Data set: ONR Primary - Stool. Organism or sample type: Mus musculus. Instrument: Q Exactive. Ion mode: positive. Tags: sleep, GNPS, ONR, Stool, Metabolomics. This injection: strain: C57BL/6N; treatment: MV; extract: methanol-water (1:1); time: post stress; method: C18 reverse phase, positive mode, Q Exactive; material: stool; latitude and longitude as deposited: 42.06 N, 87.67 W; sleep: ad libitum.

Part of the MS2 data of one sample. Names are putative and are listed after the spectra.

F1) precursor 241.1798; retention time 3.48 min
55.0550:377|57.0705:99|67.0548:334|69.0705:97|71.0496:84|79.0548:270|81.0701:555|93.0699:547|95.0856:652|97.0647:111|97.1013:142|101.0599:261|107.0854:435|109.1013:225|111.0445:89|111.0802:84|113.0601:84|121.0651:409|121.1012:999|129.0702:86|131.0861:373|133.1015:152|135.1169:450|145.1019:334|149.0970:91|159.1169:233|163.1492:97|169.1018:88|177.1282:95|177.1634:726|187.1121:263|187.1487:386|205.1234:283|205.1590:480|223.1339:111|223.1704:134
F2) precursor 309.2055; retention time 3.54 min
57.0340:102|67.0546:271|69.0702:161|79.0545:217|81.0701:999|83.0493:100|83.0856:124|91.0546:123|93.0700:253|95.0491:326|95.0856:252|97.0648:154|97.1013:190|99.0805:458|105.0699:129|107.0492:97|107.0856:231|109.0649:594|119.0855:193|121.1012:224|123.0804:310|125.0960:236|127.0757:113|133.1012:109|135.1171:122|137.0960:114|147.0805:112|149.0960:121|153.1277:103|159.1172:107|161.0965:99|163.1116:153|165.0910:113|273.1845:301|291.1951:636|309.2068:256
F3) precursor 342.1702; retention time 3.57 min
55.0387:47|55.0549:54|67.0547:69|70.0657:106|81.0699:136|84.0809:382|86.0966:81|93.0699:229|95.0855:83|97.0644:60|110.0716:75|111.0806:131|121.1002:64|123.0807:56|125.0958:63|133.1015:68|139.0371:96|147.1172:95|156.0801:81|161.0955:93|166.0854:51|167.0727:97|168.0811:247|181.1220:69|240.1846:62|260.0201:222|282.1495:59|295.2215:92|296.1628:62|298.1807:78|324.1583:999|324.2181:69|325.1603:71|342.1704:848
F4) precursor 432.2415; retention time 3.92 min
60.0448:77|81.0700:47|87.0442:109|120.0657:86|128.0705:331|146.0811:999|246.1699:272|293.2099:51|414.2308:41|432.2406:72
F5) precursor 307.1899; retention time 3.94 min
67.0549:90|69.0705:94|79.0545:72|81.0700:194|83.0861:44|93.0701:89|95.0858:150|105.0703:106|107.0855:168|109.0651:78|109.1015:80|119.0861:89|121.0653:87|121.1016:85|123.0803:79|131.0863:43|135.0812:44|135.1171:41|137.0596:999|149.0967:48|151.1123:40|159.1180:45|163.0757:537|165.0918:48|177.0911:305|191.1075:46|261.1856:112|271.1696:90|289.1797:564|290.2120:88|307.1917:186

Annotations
F1 (241.1798): Assigned ions: 177.1634 C13H21+, 121.1012 C9H13+. Level 3: related to the [M+H]+ ion of ilicic acid, C=C(C(=O)O)C1CCC2(C)CCCC(C)(O)C2C1, with -C (-12.0000 Da). Formula C14H24O3, [M+H]+. The scaffold is a hypothesis.
F2 (309.2055): Peaks explained: 291.1951 C18H27O3+, 109.0649 C7H9O+, 81.0701 C6H9+. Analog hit: FA 18:3;O2 | [M+H-H2O]+ | delta +15.9949 | +O. Ion formula C18H29O4+. Likely change: an extra oxygen (hydroxylated or oxidized form). The formula is firmer than the structure.
F3 (342.1702): Ion formula C20H24NO4+; adduct and structure open. Estimated probability 0.99.
F4 (432.2415): Main product ions: 246.1699 C12H24NO4+, 146.0811 C6H12NO3+, 128.0705 C6H10NO2+. C21H38NO6S+ fits the precursor and fragments; [M+H]+ of C21H37NO6S. Structure not assigned.
F5 (307.1899): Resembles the [M+H-2H2O]+ spectrum of FA 18:2;O3 (m/z 293.2111); the precursor differs by +O -H2. That gives C18H27O4+. Treat the relationship as a lead only.
